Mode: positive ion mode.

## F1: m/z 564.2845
70.0660: 100 <C4H8N+>
72.0818: 3
86.0971: 17 <C5H12N+>
120.0814: 16 <C8H10N+>
127.0871: 27 <C6H11N2O+>
155.0820: 26 <C7H11N2O2+>
173.1255: 2
213.7878: 2
217.1342: 4 <C13H17N2O+>
244.1304: 3
263.1397: 88 <C14H19N2O3+>
274.1558: 3
284.1396: 3
302.1507: 4
410.2086: 4
446.4676: 3
464.7666: 2
531.7175: 2
549.4410: 3
Call: Ion C30H38N5O6+, likely [M+H]+ of C30H37N5O6; structure open. Class: Polypeptides. Estimated probability 0.99. RT = 10.4 min.
Candidates for C30H37N5O6 [M+H]+, with the chance of each: NCC(=O)N1CCCC1C(=O)NC(Cc1ccccc1)C(=O)N1CCCC1C(=O)NC(Cc1ccccc1)C(=O)O (in silico): 0.22 | other: 0.78

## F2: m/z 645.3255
70.0660: 100 <C4H8N+>
72.0816: 2
86.0972: 26 <C5H12N+>
101.0715: 2
115.0872: 7 <C5H11N2O+>
116.0711: 2
120.0814: 3
155.0818: 4
157.1340: 7 <C8H17N2O+>
183.1499: 3
201.1242: 3
216.0989: 3
217.1342: 19 <C13H17N2O+>
224.1035: 6 <C10H14N3O3+>
229.1552: 61 <C11H21N2O3+>
252.0982: 4
270.1096: 9 <C11H16N3O5+>
371.1710: 3
389.1827: 13
417.1782: 13 <C20H25N4O6+>
541.2226: 2
Call: Ion C31H45N6O9+, likely [M+H]+ of C31H44N6O9; structure open. Class: Polypeptides. Estimated probability 0.92. RT = 10.4 min

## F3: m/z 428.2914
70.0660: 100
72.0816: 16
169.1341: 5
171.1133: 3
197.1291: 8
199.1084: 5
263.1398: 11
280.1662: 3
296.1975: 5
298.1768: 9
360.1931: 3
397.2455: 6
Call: Not annotated. RT = 10.5 min

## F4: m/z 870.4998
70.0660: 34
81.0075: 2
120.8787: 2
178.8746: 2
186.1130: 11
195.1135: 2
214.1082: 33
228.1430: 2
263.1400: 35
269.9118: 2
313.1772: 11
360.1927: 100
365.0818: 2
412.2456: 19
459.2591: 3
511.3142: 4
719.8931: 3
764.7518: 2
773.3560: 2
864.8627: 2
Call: Unassigned. RT = 10.5 min

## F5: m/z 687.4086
70.0660: 100 <C4H8N+>
86.0972: 18 <C5H12N+>
98.0606: 3
120.0814: 6 <C8H10N+>
167.0822: 9 <C8H11N2O2+>
183.1499: 16 <C10H19N2O+>
211.1445: 12 <C11H19N2O2+>
212.1036: 12 <C9H14N3O3+>
217.0825: 10 <C8H13N2O5+>
229.1553: 52 <C11H21N2O3+>
267.1346: 3
308.1982: 5 <C16H26N3O3+>
312.1927: 4
440.2512: 3
473.2764: 4
574.3261: 10 <C29H44N5O7+>
687.4095: 3 <precursor>
Call: Ion C35H55N6O8+, likely [M+H]+ of C35H54N6O8; structure open. Estimated probability 0.92. RT = 10.6 min

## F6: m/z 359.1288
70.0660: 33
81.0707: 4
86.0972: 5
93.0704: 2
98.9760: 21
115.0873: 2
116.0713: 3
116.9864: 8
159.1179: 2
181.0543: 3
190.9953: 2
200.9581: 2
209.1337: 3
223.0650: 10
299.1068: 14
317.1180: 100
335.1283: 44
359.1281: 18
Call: Unknown. RT = 10.6 min

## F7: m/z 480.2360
70.0660: 60 <C4H8N+>
72.0817: 6 <C4H10N+>
85.0292: 7 <C4H5O2+>
86.0972: 41 <C5H12N+>
116.0713: 9 <C5H10NO2+>
129.1030: 6 <C6H13N2O+>
130.0657: 25 <C9H8N+>
132.0813: 35 <C9H10N+>
141.1029: 20 <C7H13N2O+>
144.0813: 85 <C10H10N+>
156.0813: 81 <C11H10N+>
159.0921: 25 <C10H11N2+>
168.0817: 18 <C12H10N+>
170.0605: 23 <C11H8NO+>
171.0925: 6 <C11H11N2+>
174.0921: 9 <C11H12NO+>
183.0923: 77 <C12H11N2+>
184.0764: 20 <C12H10NO+>
198.0922: 7 <C13H12NO+>
201.1030: 40 <C12H13N2O+>
210.0921: 6 <C14H12NO+>
225.1028: 6 <C14H13N2O+>
231.1926: 5
240.1026: 8 <C15H14NO2+>
243.8384: 5
258.1132: 52 <C15H16NO3+>
276.1233: 29 <C15H18NO4+>
294.1336: 5
296.1779: 6
301.1554: 96 <C17H21N2O3+>
318.1818: 9 <C17H24N3O3+>
342.1822: 100 <C19H24N3O3+>
360.1935: 20 <C19H26N3O4+>
384.1931: 9 <C21H26N3O4+>
426.1998: 5
480.2346: 15 <precursor>
Call: Ion C23H34N3O8+, likely [M+H]+ of C23H33N3O8; structure open. Class: Carboxylic acids and derivatives. Estimated probability 0.96. RT = 10.6 min

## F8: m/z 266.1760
70.0661: 10 <C4H8N+>
93.0706: 10 <C7H9+>
94.0659: 11 <C6H8N+>
107.0862: 5 <C8H11+>
117.0705: 23 <C9H9+>
132.1022: 7 <C6H14NO2+>
134.0968: 9 <C9H12N+>
135.0809: 100 <C9H11O+>
152.1076: 18 <C9H14NO+>
208.1337: 2
248.1655: 4 <C15H22NO2+>
266.1758: 9 <precursor>
Call: The ion is C15H24NO3+. Estimated probability 1.00. RT = 10.6 min

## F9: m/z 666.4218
70.0660: 42 <C4H8N+>
86.0972: 18 <C5H12N+>
116.0712: 4
120.0813: 2
126.0556: 3
136.0767: 2
183.1138: 2
183.1495: 4
195.1132: 3
211.1446: 4
228.1349: 18 <C10H18N3O3+>
229.1553: 48 <C11H21N2O3+>
326.2082: 100 <C16H28N3O4+>
439.2933: 6 <C22H39N4O5+>
555.1991: 2
Call: Ion C32H56N7O8+, likely [M+H]+ of C32H55N7O8; structure open. Estimated probability 0.97. RT = 10.7 min

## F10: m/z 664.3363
68.0019: 3
70.0660: 100 <C4H8N+>
84.0816: 4
86.0972: 6 <C5H12N+>
116.0713: 23 <C5H10NO2+>
120.0815: 18 <C8H10N+>
135.1487: 3
136.0762: 51 <C8H10NO+>
164.9491: 4
217.1341: 62 <C13H17N2O+>
233.1286: 5 <C13H17N2O2+>
240.0626: 3
245.1287: 49 <C14H17N2O2+>
261.1244: 4 <C14H17N2O3+>
305.1504: 14 <C16H21N2O4+>
309.7876: 3
360.1921: 26
364.7813: 4
408.1925: 4
489.8594: 4
496.2705: 3
Call: Ion C35H46N5O8+, likely [M+H]+ of C35H45N5O8; structure open. Class: Carboxylic acids and derivatives. Estimated probability 0.98. RT = 10.7 min.
Candidates for C35H45N5O8 [M+H]+, with the chance of each: CC(=O)NC(C(=O)NC(Cc1ccc(O)cc1)C(=O)N1CCCC1C(=O)NC(Cc1ccccc1)C(=O)N1CCCC1C(=O)O)C(C)C (in silico): 0.13 | other: 0.87

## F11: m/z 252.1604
69.0708: 5 <C5H9+>
93.0706: 5 <C7H9+>
114.0920: 3 <C6H12NO+>
121.0654: 100 <C8H9O+>
138.0918: 30 <C8H12NO+>
164.0710: 5 <C9H10NO2+>
234.1495: 5 <C14H20NO2+>
252.1601: 19 <precursor>
Call: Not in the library, but it fragments like 3-hydroxypentanoyl tyramine (CCC(O)CC(=O)NCCc1ccc(O)cc1) offset by +14.0157 = +CH2. Ion C14H22NO3+, neutral C14H21NO3. Likely change: one more CH2 (methylated form or homolog). RT = 10.8 min

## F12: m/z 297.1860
67.0550: 3 <C5H7+>
69.0708: 3 <C5H9+>
79.0551: 6 <C6H7+>
81.0707: 7 <C6H9+>
93.0705: 2 <C7H9+>
95.0863: 8 <C7H11+>
99.0810: 4 <C6H11O+>
107.0861: 6 <C8H11+>
117.0704: 6 <C9H9+>
129.0705: 9 <C10H9+>
131.0860: 6 <C10H11+>
143.0861: 7 <C11H11+>
155.0860: 12 <C12H11+>
157.1015: 7 <C12H13+>
167.0863: 9 <C13H11+>
169.1017: 9 <C13H13+>
171.1176: 4 <C13H15+>
181.1019: 11 <C14H13+>
183.1174: 5 <C14H15+>
185.0966: 13 <C13H13O+>
195.1179: 7 <C15H15+>
197.1332: 6 <C15H17+>
199.1124: 6 <C14H15O+>
209.0971: 5 <C15H13O+>
209.1333: 4 <C16H17+>
215.1074: 6 <C14H15O2+>
221.1334: 3 <C17H17+>
223.1124: 5 <C16H15O+>
235.1488: 5 <C18H19+>
237.1644: 25 <C18H21+>
239.1438: 2 <C17H19O+>
241.1235: 4 <C16H17O2+>
251.1803: 13 <C19H23+>
261.1641: 7 <C20H21+>
279.1752: 18 <C20H23O+>
297.1857: 100 <precursor>
Call: The ion is C20H25O2+. Estimated probability 1.00. RT = 10.8 min

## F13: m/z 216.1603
57.0708: 33 <C4H9+>
72.0818: 5 <C4H10N+>
77.9571: 3
85.0655: 29 <C5H9O+>
86.0609: 16 <C4H8NO+>
86.0972: 100 <C5H12N+>
91.0550: 5 <C7H7+>
98.9760: 4
103.0550: 3
116.9866: 4
118.0869: 3
130.0658: 6
131.0495: 5
132.1024: 90 <C6H14NO2+>
158.0606: 53
168.0818: 3
170.0972: 35
191.8267: 3
202.0394: 3
216.1590: 4 <precursor>
Call: Ion C11H22NO3+, likely [M+H]+ of C11H21NO3; structure open. Class: Carboxylic acids and derivatives. Estimated probability 0.94. RT = 10.8 min

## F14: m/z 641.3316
70.0660: 100 <C4H8N+>
80.0672: 2
86.0972: 6 <C5H12N+>
96.0245: 2
103.0476: 2
176.0771: 2
183.1496: 5 <C10H19N2O+>
206.2029: 2
217.1347: 10 <C13H17N2O+>
229.1552: 80 <C11H21N2O3+>
266.1137: 20 <C12H16N3O4+>
275.8265: 3
366.1957: 3
385.1879: 10
494.8376: 3
517.5121: 2
Call: Ion C32H45N6O8+, likely [M+H]+ of C32H44N6O8; structure open. Class: Carboxylic acids and derivatives. Estimated probability 0.91. RT = 10.9 min

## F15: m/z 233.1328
57.0708: 34 <C4H9+>
72.0452: 4
78.0381: 4 <C2H8NS+>
85.0655: 12 <C5H9O+>
86.0971: 14 <C5H12N+>
102.0380: 5 <C4H8NS+>
114.0378: 3
114.0918: 4 <C6H12NO+>
120.0813: 2
131.0642: 5 <C5H11N2S+>
132.0483: 16 <C5H10NOS+>
144.0448: 3
149.0747: 35 <C5H13N2OS+>
156.1024: 100 <C8H14NO2+>
233.1323: 21 <precursor>
Call: Ion C10H21N2O2S+, likely [M+H]+ of C10H20N2O2S; structure open. Class: Carboxylic acids and derivatives. Estimated probability 0.99. RT = 11.0 min.
Candidates for C10H20N2O2S [M+H]+, with the chance of each: CCC(C)C(=O)NCCC(=O)NCCS (in silico): 0.15 | other: 0.85

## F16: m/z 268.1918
67.0551: 3
69.0708: 8 <C5H9+>
70.0660: 100 <C4H8N+>
71.0500: 4
79.0550: 78 <C6H7+>
81.0706: 3
91.0550: 4 <C7H7+>
93.0706: 3
95.0498: 7 <C6H7O+>
95.0862: 18 <C7H11+>
96.0815: 4
97.0654: 3
109.1020: 2
111.0810: 4 <C7H11O+>
112.1127: 3
114.0919: 3
116.1075: 2
119.0861: 48 <C9H11+>
132.1023: 6 <C6H14NO2+>
136.1126: 6 <C9H14N+>
137.0965: 48 <C9H13O+>
138.0918: 5 <C8H12NO+>
144.1022: 6 <C7H14NO2+>
154.1230: 59 <C9H16NO+>
184.1337: 19 <C10H18NO2+>
226.1807: 10 <C13H24NO2+>
250.1806: 8 <C15H24NO2+>
268.1913: 30 <precursor>
Call: The ion is C15H26NO3+. Estimated probability 1.00. RT = 11.0 min

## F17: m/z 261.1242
70.0660: 85 <C4H8N+>
86.0972: 12 <C5H12N+>
91.0549: 3
98.0607: 14 <C5H8NO+>
98.9759: 2
107.0497: 28 <C7H7O+>
114.0920: 2
120.0813: 32 <C8H10N+>
136.0761: 90 <C8H10NO+>
147.0441: 5 <C9H7O2+>
154.0739: 9 <C7H10N2O2+•>
155.0819: 21 <C7H11N2O2+>
188.1435: 8
216.1389: 3
233.1299: 12 <C13H17N2O2+>
233.1652: 8
261.1239: 100 <precursor>
Call: The ion is C14H17N2O3+. Class: Carboxylic acids and derivatives. Estimated probability 1.00. RT = 11.0 min

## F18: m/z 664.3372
70.0660: 100 <C4H8N+>
72.0817: 6 <C4H10N+>
77.0753: 2
86.0971: 3
114.0920: 3
116.0712: 28 <C5H10NO2+>
120.0815: 20 <C8H10N+>
129.1026: 2
136.0761: 85 <C8H10NO+>
217.1342: 94 <C13H17N2O+>
233.1290: 4 <C13H17N2O2+>
245.1290: 74 <C14H17N2O2+>
261.1241: 7 <C14H17N2O3+>
263.1396: 15 <C14H19N2O3+>
277.1552: 7 <C15H21N2O3+>
288.2318: 2
305.1505: 17 <C16H21N2O4+>
360.1928: 43 <C19H26N3O4+>
402.2029: 11 <C21H28N3O5+>
408.1951: 4
415.1405: 2
523.2562: 9 <C28H35N4O6+>
Call: Ion C35H46N5O8+, likely [M+H]+ of C35H45N5O8; structure open. Class: Carboxylic acids and derivatives. Estimated probability 0.99. RT = 11.0 min.
Candidates for C35H45N5O8 [M+H]+, with the chance of each: CC(=O)NC(C(=O)NC(Cc1ccc(O)cc1)C(=O)N1CCCC1C(=O)NC(Cc1ccccc1)C(=O)N1CCCC1C(=O)O)C(C)C (in silico): 0.13 | other: 0.87

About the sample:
Source: Bacillus amyloliquefaciens
MS platform: Q Exactive
Study design: Soil bacterial isolates from a citizen-science antibiotic discovery project were grown and extracted for LC-MS/MS. The dataset was used to mine non-ribosomal peptides by matching spectra to genomes. Runs are one per strain plus blanks or controls, with no treatment groups.
Preparation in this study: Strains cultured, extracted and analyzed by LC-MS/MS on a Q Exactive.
Strain: GZYCT-4
Project: Tiny Earth JGI strains Batch 1
Tags: Tiny Earth, JGI, Antibiotic Discovery
